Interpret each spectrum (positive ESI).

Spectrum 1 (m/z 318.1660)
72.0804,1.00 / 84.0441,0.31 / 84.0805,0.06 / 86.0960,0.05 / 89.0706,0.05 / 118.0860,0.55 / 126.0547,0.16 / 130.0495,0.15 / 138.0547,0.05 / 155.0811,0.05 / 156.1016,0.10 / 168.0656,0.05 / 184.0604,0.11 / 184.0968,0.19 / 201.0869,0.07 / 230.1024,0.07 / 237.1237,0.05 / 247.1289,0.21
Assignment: Assigned ions: 118.0860 C5H12NO2+, 84.0441 C4H6NO+, 72.0804 C4H10N+. C13H24N3O6+; most likely C13H23N3O6 as [M+H]+. No structure assigned. Class: Carboxylic acids and derivatives. It comes off at 1.9 min.
Candidates for C13H23N3O6 [M+H]+, with the chance of each: CC(N)C(=O)NC(CCC(=O)NC(C(=O)O)C(C)C)C(=O)O (in silico): 0.20 | Ala-Glu-Val, CC(N)C(=O)NC(CCC(=O)O)C(=O)NC(C(=O)O)C(C)C: 0.05 | none of these: 0.75

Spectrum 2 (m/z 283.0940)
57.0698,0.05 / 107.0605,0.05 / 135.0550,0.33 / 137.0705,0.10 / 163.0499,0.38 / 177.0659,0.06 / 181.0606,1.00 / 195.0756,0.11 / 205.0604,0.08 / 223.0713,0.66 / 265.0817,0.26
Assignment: Peaks explained: 223.0713 C10H11N2O4+, 181.0606 C8H9N2O3+, 163.0499 C8H7N2O2+, 135.0550 C7H7N2O+. C12H15N2O6+; most likely C12H14N2O6 as [M+H]+. No structure assigned. It comes off at 1.9 min.

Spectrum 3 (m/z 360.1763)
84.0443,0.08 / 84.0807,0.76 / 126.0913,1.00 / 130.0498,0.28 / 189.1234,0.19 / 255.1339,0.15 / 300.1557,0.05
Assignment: Assigned ions: 126.0913 C7H12NO+, 84.0807 C5H10N+. C15H26N3O7+; most likely C15H25N3O7 as [M+H]+. No structure assigned. Class: Carboxylic acids and derivatives. It comes off at 1.9 min.
Candidates for C15H25N3O7 [M+H]+, with the chance of each: CC(=O)NCCCCC(NC(=O)CCC(NC(C)=O)C(=O)O)C(=O)O (in silico): 0.16 | CC(=O)NC(CCCCNC(=O)CCC(NC(C)=O)C(=O)O)C(=O)O (in silico): 0.03 | none of these: 0.81

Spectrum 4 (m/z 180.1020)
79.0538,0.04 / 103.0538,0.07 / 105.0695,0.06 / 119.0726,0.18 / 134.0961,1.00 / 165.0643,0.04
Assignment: Fragment formulas: 134.0961 C9H12N+, 105.0695 C8H9+, 103.0538 C8H7+, 79.0538 C6H7+. C10H14NO2+; most likely C10H13NO2 as [M+H]+. No structure assigned. It comes off at 1.9 min.
Candidates for C10H13NO2 [M+H]+, with the chance of each: N-Methylphenylalanine, CNC(Cc1ccccc1)C(=O)O: 0.23 | none of these: 0.77

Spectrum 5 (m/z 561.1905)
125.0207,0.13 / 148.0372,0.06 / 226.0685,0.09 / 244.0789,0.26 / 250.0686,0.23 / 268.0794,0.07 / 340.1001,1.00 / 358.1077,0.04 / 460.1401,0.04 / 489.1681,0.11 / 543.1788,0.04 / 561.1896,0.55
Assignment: Peaks explained: 340.1001 C13H19NNaO8+, 250.0686 C10H13NNaO5+, 244.0789 C8H15NNaO6+. C21H34N2NaO14+; most likely C21H34N2O14 as [M+Na]+. No structure assigned. It comes off at 1.9 min.
Candidates for C21H34N2O14 [M+Na]+, with the chance of each: CC(=O)NC1C(O)OC(CO)C(OC2OC(COC(C)=O)C(O)C(OC(C)C(=O)O)C2NC(C)=O)C1O (in silico): 0.13 | (NAG)(DAM)-None, CC(=O)NC1C(OC2C(COC(C)=O)OC(O)C(NC(C)=O)C2OC(C)C(=O)O)OC(CO)C(O)C1O: 0.12 | (DAG)(NAM)-None, CC(=O)NC1C(OC2C(CO)OC(O)C(NC(C)=O)C2OC(C)C(=O)O)OC(COC(C)=O)C(O)C1O: 0.04 | none of these: 0.71

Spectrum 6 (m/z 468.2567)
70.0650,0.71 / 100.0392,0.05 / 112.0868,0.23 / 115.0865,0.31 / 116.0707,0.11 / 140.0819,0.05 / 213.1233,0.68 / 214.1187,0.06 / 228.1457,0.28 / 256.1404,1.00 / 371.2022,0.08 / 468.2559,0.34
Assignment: Fragments: 256.1404 C10H18N5O3+, 213.1233 C10H17N2O3+, 115.0865 C5H11N2O+, 70.0650 C4H8N+. C20H34N7O6+; most likely C20H33N7O6 as [M+H]+. No structure assigned. It comes off at 1.9 min.

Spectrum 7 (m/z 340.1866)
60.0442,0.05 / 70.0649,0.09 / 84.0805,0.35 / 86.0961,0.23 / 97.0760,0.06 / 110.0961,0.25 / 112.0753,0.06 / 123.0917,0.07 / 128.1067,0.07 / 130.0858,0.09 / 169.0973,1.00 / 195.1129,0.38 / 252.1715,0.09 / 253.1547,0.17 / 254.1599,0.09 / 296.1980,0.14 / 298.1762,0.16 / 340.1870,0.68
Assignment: Main product ions: 253.1547 C13H21N2O3+, 195.1129 C10H15N2O2+, 169.0973 C8H13N2O2+, 110.0961 C7H12N+, 86.0961 C5H12N+, 84.0805 C5H10N+. The ion is C16H26N3O5+. Class: Carboxylic acids and derivatives. It comes off at 1.9 min.

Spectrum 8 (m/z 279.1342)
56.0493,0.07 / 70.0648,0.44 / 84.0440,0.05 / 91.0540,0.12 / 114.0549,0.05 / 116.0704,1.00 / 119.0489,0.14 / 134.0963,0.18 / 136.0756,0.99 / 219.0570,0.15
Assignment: Fragment formulas: 136.0756 C8H10NO+, 116.0704 C5H10NO2+. C14H18N2O4, seen as [M+H]+. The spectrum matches tyrosyl-proline, NC(Cc1ccc(O)cc1)C(=O)N1CCCC1C(=O)O (MSI level 2). It comes off at 1.9 min.

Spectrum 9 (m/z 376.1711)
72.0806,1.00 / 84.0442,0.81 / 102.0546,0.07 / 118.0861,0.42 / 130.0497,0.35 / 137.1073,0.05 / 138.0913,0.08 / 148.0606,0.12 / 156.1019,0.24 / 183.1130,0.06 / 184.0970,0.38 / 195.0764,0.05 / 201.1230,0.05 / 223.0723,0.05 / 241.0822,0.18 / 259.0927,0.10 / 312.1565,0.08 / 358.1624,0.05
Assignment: Fragment formulas: 184.0970 C9H14NO3+, 118.0861 C5H12NO2+, 84.0442 C4H6NO+, 72.0806 C4H10N+. C15H26N3O8+; most likely C15H25N3O8 as [M+H]+. No structure assigned. Class: Carboxylic acids and derivatives. It comes off at 1.9 min.
Candidates for C15H25N3O8 [M+H]+, with the chance of each: Glu-Glu-Val, CC(C)C(NC(=O)C(CCC(=O)O)NC(=O)C(N)CCC(=O)O)C(=O)O: 0.06 | CC(C)C(NC(=O)CCC(N)C(=O)NC(CCC(=O)O)C(=O)O)C(=O)O (in silico): 0.05 | none of these: 0.89

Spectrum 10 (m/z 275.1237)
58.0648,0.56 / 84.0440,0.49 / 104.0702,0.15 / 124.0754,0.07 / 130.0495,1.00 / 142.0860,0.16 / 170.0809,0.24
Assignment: Fragment formulas: 170.0809 C8H12NO3+, 130.0495 C5H8NO3+, 84.0440 C4H6NO+, 58.0648 C3H8N+. C11H19N2O6+; most likely C11H18N2O6 as [M+H]+. No structure assigned. Class: Carboxylic acids and derivatives. It comes off at 2.0 min.
Candidates for C11H18N2O6 [M+H]+, with the chance of each: CCC(NC(=O)CCC(NC(C)=O)C(=O)O)C(=O)O (in silico): 0.22 | none of these: 0.78

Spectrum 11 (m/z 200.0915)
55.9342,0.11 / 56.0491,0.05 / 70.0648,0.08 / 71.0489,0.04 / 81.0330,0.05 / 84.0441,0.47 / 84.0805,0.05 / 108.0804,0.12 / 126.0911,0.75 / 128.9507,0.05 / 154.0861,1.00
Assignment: Assigned ions: 154.0861 C8H12NO2+, 126.0911 C7H12NO+, 108.0804 C7H10N+, 84.0441 C4H6NO+. The ion is C9H14NO4+. It comes off at 2.0 min.

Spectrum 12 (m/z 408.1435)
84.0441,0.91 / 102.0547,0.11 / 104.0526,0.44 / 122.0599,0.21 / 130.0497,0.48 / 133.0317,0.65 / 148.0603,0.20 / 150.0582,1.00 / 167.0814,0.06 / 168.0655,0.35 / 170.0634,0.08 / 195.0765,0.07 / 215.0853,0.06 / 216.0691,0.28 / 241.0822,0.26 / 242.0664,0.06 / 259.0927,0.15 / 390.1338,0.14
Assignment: Assigned ions: 150.0582 C5H12NO2S+, 133.0317 C5H9O2S+, 84.0441 C4H6NO+. C15H26N3O8S+; most likely C15H25N3O8S as [M+H]+. No structure assigned. Class: Carboxylic acids and derivatives. It comes off at 2.0 min.
Candidates for C15H25N3O8S [M+H]+, with the chance of each: gamma-Glutamyl-gamma-glutamyl-methionine, CSCCC(NC(=O)CCC(NC(=O)CCC(N)C(=O)O)C(=O)O)C(=O)O: 0.23 | CSCCC(NC(=O)CCC(N)C(=O)NC(CCC(=O)O)C(=O)O)C(=O)O (in silico): 0.03 | none of these: 0.74

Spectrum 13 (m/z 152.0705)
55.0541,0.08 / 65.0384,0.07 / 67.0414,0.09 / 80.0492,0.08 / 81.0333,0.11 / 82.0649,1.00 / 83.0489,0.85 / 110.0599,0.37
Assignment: Main product ions: 110.0599 C6H8NO+, 83.0489 C5H7O+, 82.0649 C5H8N+. The ion is C8H10NO2+. It comes off at 2.0 min.

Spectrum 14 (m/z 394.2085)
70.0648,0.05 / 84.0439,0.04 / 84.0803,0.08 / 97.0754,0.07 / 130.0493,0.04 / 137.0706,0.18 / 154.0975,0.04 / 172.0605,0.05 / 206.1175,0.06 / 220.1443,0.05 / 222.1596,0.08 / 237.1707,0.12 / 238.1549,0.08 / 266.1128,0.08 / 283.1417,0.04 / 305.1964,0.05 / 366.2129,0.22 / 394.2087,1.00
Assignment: The ion is C18H28N5O5+. Another ion of the same compound would help confirm this. It comes off at 2.0 min.

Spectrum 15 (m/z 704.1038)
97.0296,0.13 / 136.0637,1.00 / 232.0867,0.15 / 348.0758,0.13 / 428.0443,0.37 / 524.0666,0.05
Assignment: Unknown. It comes off at 2.0 min.

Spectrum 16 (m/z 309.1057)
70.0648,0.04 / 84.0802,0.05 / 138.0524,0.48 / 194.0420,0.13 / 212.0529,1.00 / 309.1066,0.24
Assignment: Main product ions: 212.0529 C7H11NNaO5+, 194.0420 C7H9NNaO4+, 138.0524 C5H9NNaO2+, 84.0802 C5H10N+, 70.0648 C4H8N+. C12H18N2NaO6+; most likely C12H18N2O6 as [M+Na]+. No structure assigned. It comes off at 2.0 min.
Candidates for C12H18N2O6 [M+Na]+, with the chance of each: CC(=O)NC(CCC(=O)O)C(=O)N1CCCC1C(=O)O (in silico): 0.21 | none of these: 0.79

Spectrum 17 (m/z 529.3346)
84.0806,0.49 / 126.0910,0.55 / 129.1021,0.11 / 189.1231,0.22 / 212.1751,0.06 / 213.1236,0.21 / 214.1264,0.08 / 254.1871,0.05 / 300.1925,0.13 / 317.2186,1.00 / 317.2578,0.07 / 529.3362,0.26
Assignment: Fragments: 317.2186 C14H29N4O4+, 126.0910 C7H12NO+, 84.0806 C5H10N+. C24H45N6O7+; most likely C24H44N6O7 as [M+H]+. No structure assigned. Class: Carboxylic acids and derivatives. It comes off at 2.0 min.

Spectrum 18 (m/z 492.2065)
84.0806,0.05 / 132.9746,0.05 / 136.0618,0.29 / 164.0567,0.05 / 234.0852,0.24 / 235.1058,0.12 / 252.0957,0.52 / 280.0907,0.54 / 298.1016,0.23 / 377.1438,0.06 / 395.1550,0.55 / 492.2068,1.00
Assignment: Fragments: 395.1550 C17H23N4O7+, 280.0907 C10H15N3NaO5+, 252.0957 C9H15N3NaO4+, 234.0852 C9H13N3NaO3+, 136.0618 C5H6N5+, 84.0806 C5H10N+. C20H31N5NaO8+; most likely C20H31N5O8 as [M+Na]+. No structure assigned. Class: Polypeptides. It comes off at 2.0 min.
Candidates for C20H31N5O8 [M+Na]+, with the chance of each: CC(=O)NC(CO)C(=O)NC(CCC(N)=O)C(=O)N1CCCC1C(=O)N1CCCC1C(=O)O (in silico): 0.16 | none of these: 0.84

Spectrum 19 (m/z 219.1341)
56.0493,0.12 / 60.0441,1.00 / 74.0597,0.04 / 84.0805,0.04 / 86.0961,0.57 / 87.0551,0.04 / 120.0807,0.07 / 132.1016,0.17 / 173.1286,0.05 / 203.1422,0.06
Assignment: Fragment formulas: 132.1016 C6H14NO2+, 86.0961 C5H12N+, 60.0441 C2H6NO+. Formula C9H18N2O4, ion [M+H]+. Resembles Serylleucine (CC(C)CC(NC(=O)C(N)CO)C(=O)O) but not peak for peak; possibly an isomer. Compound class: Organic acids and derivatives / Carboxylic acids and derivatives. It comes off at 2.0 min.

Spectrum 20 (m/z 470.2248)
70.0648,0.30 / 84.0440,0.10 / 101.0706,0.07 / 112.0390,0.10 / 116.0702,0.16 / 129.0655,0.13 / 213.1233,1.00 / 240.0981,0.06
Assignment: Fragments: 213.1233 C10H17N2O3+, 129.0655 C5H9N2O2+, 116.0702 C5H10NO2+, 70.0648 C4H8N+. The ion is C20H32N5O8+. Class: Polypeptides. It comes off at 2.0 min.

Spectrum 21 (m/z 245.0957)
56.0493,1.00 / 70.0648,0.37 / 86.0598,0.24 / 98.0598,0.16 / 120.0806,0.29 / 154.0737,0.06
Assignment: The ion is C10H17N2O3S+. It comes off at 2.0 min.
Candidates for C10H16N2O3S [M+H]+, with the chance of each: Cyclo(L-Pro-OMet), C[S+]([O-])CCC1NC(=O)C2CCCN2C1=O: 0.20 | CSCCC1NC(=O)C2CC(O)CN2C1=O: 0.04 | none of these: 0.76

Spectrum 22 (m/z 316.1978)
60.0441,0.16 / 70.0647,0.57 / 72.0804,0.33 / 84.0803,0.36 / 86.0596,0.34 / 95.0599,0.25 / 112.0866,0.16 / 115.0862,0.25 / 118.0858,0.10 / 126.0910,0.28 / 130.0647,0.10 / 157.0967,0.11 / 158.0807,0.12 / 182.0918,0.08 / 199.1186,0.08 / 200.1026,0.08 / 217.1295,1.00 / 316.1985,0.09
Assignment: Peaks explained: 217.1295 C8H17N4O3+, 86.0596 C4H8NO+, 84.0803 C5H10N+, 70.0647 C4H8N+. C13H26N5O4+; most likely C13H25N5O4 as [M+H]+. No structure assigned. Class: Carboxylic acids and derivatives. It comes off at 2.0 min.
Candidates for C13H25N5O4 [M+H]+, with the chance of each: CC(=O)NC(CCCN=C(N)N)C(=O)NC(C(=O)O)C(C)C: 0.20 | none of these: 0.80

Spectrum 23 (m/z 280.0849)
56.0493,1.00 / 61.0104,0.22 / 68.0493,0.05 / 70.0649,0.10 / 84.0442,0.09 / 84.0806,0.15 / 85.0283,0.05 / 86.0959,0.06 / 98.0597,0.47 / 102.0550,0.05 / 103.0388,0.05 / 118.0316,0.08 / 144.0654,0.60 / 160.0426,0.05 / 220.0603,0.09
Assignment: Fragment formulas: 144.0654 C6H10NO3+, 98.0597 C5H8NO+, 84.0806 C5H10N+, 70.0649 C4H8N+, 61.0104 C2H5S+, 56.0493 C3H6N+. C10H18NO6S+; most likely C10H17NO6S as [M+H]+. No structure assigned. Class: Carboxylic acids and derivatives. It comes off at 2.0 min.

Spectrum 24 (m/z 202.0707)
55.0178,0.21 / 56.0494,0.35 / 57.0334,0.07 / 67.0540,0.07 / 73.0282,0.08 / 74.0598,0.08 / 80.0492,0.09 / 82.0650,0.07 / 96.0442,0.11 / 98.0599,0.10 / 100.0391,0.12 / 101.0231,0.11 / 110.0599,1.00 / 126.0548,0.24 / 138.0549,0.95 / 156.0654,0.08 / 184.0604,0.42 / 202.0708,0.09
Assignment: Fragment formulas: 184.0604 C8H10NO4+, 138.0549 C7H8NO2+, 126.0548 C6H8NO2+, 110.0599 C6H8NO+, 56.0494 C3H6N+, 55.0178 C3H3O+. The ion is C8H12NO5+. Class: Carboxylic acids and derivatives. It comes off at 2.1 min.

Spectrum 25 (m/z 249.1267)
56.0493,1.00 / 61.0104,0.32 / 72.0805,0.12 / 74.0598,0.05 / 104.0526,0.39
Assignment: Fragments: 104.0526 C4H10NS+, 56.0493 C3H6N+. [M+H]+ of C10H20N2O3S. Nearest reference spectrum met-val, C(=O)(O)C(NC(=O)C(N)CCSC)C(C)C; the fit is partial, so an isomer is as likely. Class: Organic acids and derivatives / Carboxylic acids and derivatives. It comes off at 2.1 min.

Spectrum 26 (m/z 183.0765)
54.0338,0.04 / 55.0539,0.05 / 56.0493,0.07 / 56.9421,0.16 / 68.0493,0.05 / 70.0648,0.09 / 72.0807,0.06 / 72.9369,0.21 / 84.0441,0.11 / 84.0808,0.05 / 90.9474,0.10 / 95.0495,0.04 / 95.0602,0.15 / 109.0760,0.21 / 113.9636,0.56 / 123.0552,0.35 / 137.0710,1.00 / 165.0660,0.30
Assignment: Fragment formulas: 165.0660 C8H9N2O2+, 137.0710 C7H9N2O+, 123.0552 C6H7N2O+, 109.0760 C6H9N2+, 95.0602 C5H7N2+, 84.0441 C4H6NO+. The ion is C8H11N2O3+. It comes off at 2.1 min.

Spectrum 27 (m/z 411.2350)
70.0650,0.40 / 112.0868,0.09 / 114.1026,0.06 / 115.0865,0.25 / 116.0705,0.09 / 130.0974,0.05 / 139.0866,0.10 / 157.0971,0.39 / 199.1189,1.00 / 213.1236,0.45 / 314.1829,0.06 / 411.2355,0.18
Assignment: Fragments: 213.1236 C10H17N2O3+, 199.1189 C8H15N4O2+, 157.0971 C7H13N2O2+, 139.0866 C7H11N2O+, 115.0865 C5H11N2O+, 70.0650 C4H8N+. C18H31N6O5+; most likely C18H30N6O5 as [M+H]+. No structure assigned. Class: Polypeptides. It comes off at 2.1 min.
Candidates for C18H30N6O5 [M+H]+, with the chance of each: CC(=O)NC(CCCNC(=N)N)C(=O)N1CCCC1C(=O)N1CCCC1C(=O)O (in silico): 0.16 | none of these: 0.84

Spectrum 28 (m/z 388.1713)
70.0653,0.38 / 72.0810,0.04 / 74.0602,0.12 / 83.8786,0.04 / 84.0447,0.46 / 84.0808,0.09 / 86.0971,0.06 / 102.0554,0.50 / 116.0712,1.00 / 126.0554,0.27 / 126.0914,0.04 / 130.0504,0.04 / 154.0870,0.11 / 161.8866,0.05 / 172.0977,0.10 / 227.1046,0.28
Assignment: Main product ions: 116.0712 C5H10NO2+, 102.0554 C4H8NO2+, 84.0447 C4H6NO+. C16H26N3O8+; most likely C16H25N3O8 as [M+H]+. No structure assigned. It comes off at 2.1 min.

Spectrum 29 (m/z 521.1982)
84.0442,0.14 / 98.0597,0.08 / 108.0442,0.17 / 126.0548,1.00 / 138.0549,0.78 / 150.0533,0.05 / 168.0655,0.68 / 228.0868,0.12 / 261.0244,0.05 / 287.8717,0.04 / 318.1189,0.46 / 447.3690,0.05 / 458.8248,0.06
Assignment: Assigned ions: 318.1189 C13H20NO8+, 168.0655 C8H10NO3+, 138.0549 C7H8NO2+, 126.0548 C6H8NO2+, 108.0442 C6H6NO+, 84.0442 C4H6NO+. [M+H-H2O]+ of C21H34N2O14: (DAG)(NAM)-None, CC(=O)NC1C(OC2C(CO)OC(O)C(NC(C)=O)C2OC(C)C(=O)O)OC(COC(C)=O)C(O)C1O, or an isomer much like it. Class: Organooxygen compounds. It comes off at 2.1 min.
Candidates for C21H34N2O14 [M+H-H2O]+, with the chance of each: (DAG)(NAM)-None, CC(=O)NC1C(OC2C(CO)OC(O)C(NC(C)=O)C2OC(C)C(=O)O)OC(COC(C)=O)C(O)C1O: 0.24 | (NAG)(DAM)-None, CC(=O)NC1C(OC2C(COC(C)=O)OC(O)C(NC(C)=O)C2OC(C)C(=O)O)OC(CO)C(O)C1O: 0.07 | CC(=O)NC1C(O)OC(CO)C(OC2OC(COC(C)=O)C(O)C(OC(C)C(=O)O)C2NC(C)=O)C1O (in silico): 0.04 | none of these: 0.65

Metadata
Source: Amycolatopsis japonicum
Acquired on: Orbitrap ID-X
Preparation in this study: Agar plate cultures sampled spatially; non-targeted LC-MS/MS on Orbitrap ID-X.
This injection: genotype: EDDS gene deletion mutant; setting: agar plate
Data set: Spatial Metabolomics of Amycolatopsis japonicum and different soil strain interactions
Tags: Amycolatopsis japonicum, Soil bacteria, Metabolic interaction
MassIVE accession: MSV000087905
